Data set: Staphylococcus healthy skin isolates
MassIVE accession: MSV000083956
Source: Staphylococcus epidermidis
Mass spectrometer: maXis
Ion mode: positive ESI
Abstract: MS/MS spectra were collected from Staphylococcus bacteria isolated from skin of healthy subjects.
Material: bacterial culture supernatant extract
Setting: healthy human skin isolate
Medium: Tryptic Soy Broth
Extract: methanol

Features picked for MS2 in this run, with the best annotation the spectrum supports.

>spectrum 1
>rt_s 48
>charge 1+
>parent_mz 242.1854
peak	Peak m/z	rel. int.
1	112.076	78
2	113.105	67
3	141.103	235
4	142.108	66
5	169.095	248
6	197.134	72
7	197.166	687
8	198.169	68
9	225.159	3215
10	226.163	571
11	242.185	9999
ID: C12H24N3O2+; most likely C12H23N3O2 as [M+H]+. No structure assigned. Estimated probability 0.73.
Annotated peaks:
  141.103 = C7H13N2O+
  169.095 = C8H13N2O2+ (C4H11N lost)
  197.166 = C11H21N2O+ (CH3NO lost)
  225.159 = C12H21N2O2+ (NH3 lost)
  242.185 = C12H24N3O2+ (precursor)
Structure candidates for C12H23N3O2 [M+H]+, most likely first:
  3-(4-aminobutyl)-6-(2-methylpropyl)piperazine-2,5-dione, CC(C)CC1NC(=O)C(CCCCN)NC1=O, p=40%
  3-(4-aminobutyl)-6-[(2S)-butan-2-yl]piperazine-2,5-dione, CCC(C)C1NC(=O)C(CCCCN)NC1=O (in silico), p=10%
  none of these, p=50%

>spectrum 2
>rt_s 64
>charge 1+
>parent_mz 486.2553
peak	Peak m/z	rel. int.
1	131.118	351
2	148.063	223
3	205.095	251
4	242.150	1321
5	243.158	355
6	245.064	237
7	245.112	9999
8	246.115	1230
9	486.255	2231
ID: Composition C21H36N5O8+; not identified further. Estimated probability 1.00.
Annotated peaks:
  242.150 = C11H20N3O3+
  245.112 = C10H17N2O5+
  486.255 = C21H36N5O8+ (precursor)

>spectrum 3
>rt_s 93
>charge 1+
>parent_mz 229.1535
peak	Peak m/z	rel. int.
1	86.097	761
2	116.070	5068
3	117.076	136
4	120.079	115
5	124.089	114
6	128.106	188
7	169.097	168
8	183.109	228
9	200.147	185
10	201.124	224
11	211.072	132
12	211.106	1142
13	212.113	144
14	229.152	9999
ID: Composition C11H21N2O3+; not identified further. Class: Carboxylic acids and derivatives. May be an in-source fragment. Estimated probability 1.00.
Annotated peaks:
  86.097 = C5H12N+
  116.070 = C5H10NO2+
  201.124 = C9H17N2O3+ (C2H4 lost)
  229.152 = C11H21N2O3+ (precursor)

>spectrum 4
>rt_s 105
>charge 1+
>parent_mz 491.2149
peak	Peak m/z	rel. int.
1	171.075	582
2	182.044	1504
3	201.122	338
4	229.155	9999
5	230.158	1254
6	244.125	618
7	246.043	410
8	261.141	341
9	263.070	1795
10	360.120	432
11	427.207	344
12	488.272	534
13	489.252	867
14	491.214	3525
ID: C20H35N4O8S+; most likely C20H34N4O8S as [M+H]+. No structure assigned. Class: Polypeptides. Estimated probability 0.93.
Annotated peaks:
  171.075 = C7H11N2O3+
  182.044 = C8H8NO4+
  229.155 = C11H21N2O3+
  246.043 = C9H12NO5S+
  360.120 = C14H22N3O6S+
  491.214 = C20H35N4O8S+ (precursor)
Structure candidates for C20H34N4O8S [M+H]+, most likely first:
  CC(C)CC(NC(=O)C1CCCN1C(=O)C(CC(=O)O)NC(=O)C(N)CCS(C)=O)C(=O)O (in silico), p=6%
  CCC(C)C(NC(=O)C1CCCN1C(=O)C(CCS(C)=O)NC(=O)C(N)CC(=O)O)C(=O)O (in silico), p=5%
  none of these, p=89%

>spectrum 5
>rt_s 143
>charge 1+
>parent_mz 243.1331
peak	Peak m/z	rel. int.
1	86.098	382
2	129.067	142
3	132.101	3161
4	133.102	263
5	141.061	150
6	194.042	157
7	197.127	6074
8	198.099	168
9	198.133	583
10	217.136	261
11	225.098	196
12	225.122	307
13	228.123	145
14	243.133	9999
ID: C11H19N2O4+; most likely C11H18N2O4 as [M+H]+. No structure assigned. Estimated probability 0.81.
Annotated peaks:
  86.098 = C5H12N+
  132.101 = C6H14NO2+
  197.127 = C10H17N2O2+ (CH2O2 lost)
  225.122 = C11H17N2O3+ (H2O lost)
  243.133 = C11H19N2O4+ (precursor)
Structure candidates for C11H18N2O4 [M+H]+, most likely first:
  Pyroglutamylleucine, CC(C)CC(NC(=O)C1CCC(=O)N1)C(=O)O, p=43%
  PyroglutamylIsoleucine, CCC(C)C(NC(=O)C1CCC(=O)N1)C(=O)O, p=9%
  none of these, p=48%

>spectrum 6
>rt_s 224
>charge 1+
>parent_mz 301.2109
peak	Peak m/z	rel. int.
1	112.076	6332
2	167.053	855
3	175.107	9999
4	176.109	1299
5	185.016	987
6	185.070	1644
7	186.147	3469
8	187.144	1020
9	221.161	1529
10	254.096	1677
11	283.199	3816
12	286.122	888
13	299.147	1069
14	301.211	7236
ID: C15H29N2O4+; most likely C15H28N2O4 as [M+H]+. No structure assigned. Class: Carboxylic acids and derivatives. Estimated probability 0.94.
Annotated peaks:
  112.076 = C6H10NO+
  175.107 = C7H15N2O3+
  186.147 = C10H20NO2+
  187.144 = C9H19N2O2+
  283.199 = C15H27N2O3+ (H2O lost)
  301.211 = C15H29N2O4+ (precursor)
Structure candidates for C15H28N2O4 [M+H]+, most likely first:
  CCCCCCCC(=O)NC(CCCNC(C)=O)C(=O)O (in silico), p=12%
  CCCCCCCC(=O)NCCCC(NC(C)=O)C(=O)O (in silico), p=10%
  none of these, p=78%

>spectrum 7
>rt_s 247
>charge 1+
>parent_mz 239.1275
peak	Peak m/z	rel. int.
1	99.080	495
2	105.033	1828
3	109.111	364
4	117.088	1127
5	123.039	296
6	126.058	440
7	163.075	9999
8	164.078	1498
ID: C13H19O4+; most likely C13H18O4 as [M+H]+. No structure assigned. Estimated probability 0.98.
Annotated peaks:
  99.080 = C6H11O+
  105.033 = C7H5O+
  163.075 = C10H11O2+ (C3H8O2 lost)
Structure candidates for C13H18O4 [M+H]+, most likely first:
  1-(2-hydroxypropoxy)propan-2-yl benzoate, CC(O)COCC(C)OC(=O)c1ccccc1, p=30%
  3-(3-hydroxypropoxy)propyl benzoate, O=C(OCCCOCCCO)c1ccccc1, p=12%
  2-(2-hydroxypropoxy)propyl benzoate, CC(O)COC(C)COC(=O)c1ccccc1, p=6%
  1-(1-hydroxypropan-2-yloxy)propan-2-yl benzoate, CC(CO)OCC(C)OC(=O)c1ccccc1, p=6%
  2-(1-hydroxypropan-2-yloxy)propyl benzoate, CC(CO)OC(C)COC(=O)c1ccccc1, p=3%
  none of these, p=43%

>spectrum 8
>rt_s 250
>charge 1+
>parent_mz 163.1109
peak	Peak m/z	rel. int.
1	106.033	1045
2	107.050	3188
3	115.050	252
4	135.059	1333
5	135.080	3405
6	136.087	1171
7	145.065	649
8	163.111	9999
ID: Composition C11H15O+; not identified further. Estimated probability 1.00.
Annotated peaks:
  107.050 = C7H7O+ (C4H8 lost)
  135.080 = C9H11O+ (C2H4 lost)
  163.111 = C11H15O+ (precursor)
Structure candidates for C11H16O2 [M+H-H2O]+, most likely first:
  1-(4-ethoxyphenyl)propan-1-ol, CCOc1ccc(C(O)CC)cc1, p=17%
  none of these, p=83%

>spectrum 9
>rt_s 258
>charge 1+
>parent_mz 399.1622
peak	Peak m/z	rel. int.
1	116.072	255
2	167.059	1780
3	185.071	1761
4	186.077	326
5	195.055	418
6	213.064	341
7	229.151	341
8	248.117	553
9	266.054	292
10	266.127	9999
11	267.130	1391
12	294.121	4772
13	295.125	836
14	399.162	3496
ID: C20H23N4O5+; most likely C20H22N4O5 as [M+H]+. No structure assigned. Estimated probability 0.95.
Annotated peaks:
  167.059 = C11H7N2+
  185.071 = C11H9N2O+
  195.055 = C12H7N2O+
  248.117 = C16H14N3+
  266.127 = C16H16N3O+
  399.162 = C20H23N4O5+ (precursor)
Structure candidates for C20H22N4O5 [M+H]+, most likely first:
  CC(C)C(NC(=O)c1cc2c(cn1)[nH]c1ccccc12)C(=O)NC(CO)C(=O)O (in silico), p=21%
  none of these, p=79%

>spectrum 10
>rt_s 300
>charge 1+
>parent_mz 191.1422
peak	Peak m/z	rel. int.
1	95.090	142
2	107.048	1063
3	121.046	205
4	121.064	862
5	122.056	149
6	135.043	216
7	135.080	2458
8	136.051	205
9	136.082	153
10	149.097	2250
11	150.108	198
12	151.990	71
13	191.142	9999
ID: Composition C13H19O+; not identified further. Estimated probability 1.00.
Annotated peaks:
  107.048 = C7H7O+ (C6H12 lost)
  121.064 = C8H9O+ (C5H10 lost)
  135.080 = C9H11O+ (C4H8 lost)
  149.097 = C10H13O+ (C3H6 lost)
  191.142 = C13H19O+ (precursor)

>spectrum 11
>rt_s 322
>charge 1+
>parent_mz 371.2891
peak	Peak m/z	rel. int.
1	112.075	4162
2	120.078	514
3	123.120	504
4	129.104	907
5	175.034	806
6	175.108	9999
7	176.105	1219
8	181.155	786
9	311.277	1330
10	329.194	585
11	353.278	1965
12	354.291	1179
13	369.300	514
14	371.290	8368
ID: C20H39N2O4+; most likely C20H38N2O4 as [M+H]+. No structure assigned. Class: Carboxylic acids and derivatives. Estimated probability 0.92.
Annotated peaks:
  112.075 = C6H10NO+
  175.108 = C7H15N2O3+
  176.105 = C11H14NO+
  353.278 = C20H37N2O3+ (H2O lost)
  371.290 = C20H39N2O4+ (precursor)
Structure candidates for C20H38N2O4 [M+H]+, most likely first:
  CCCCCCCCCCCCC(=O)NC(CCCNC(C)=O)C(=O)O (in silico), p=15%
  CCCCCCCCCCCCC(=O)NCCCC(NC(C)=O)C(=O)O (in silico), p=7%
  none of these, p=78%

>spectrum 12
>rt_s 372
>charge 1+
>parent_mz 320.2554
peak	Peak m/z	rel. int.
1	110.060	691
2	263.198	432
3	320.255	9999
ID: Composition C18H35NNaO2+; not identified further. Another ion of the same compound would help confirm this. Estimated probability 0.96.
Annotated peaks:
  110.060 = C6H8NO+
  263.198 = C15H28NaO2+ (C3H7N lost)
  320.255 = C18H35NNaO2+ (precursor)

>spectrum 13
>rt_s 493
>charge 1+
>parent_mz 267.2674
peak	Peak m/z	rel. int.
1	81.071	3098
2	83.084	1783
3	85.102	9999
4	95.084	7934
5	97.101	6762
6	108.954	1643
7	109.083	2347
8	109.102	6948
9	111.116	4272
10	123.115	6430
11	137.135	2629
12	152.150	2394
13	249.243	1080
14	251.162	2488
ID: Composition C18H35O+; not identified further. Estimated probability 1.00.
Annotated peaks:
  81.071 = C6H9+
  83.084 = C6H11+
  85.102 = C6H13+
  95.084 = C7H11+
  97.101 = C7H13+
  109.102 = C8H13+
  111.116 = C8H15+
Structure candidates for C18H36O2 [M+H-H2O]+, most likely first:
  stearic acid, CCCCCCCCCCCCCCCCCC(=O)O, p=10%
  none of these, p=90%
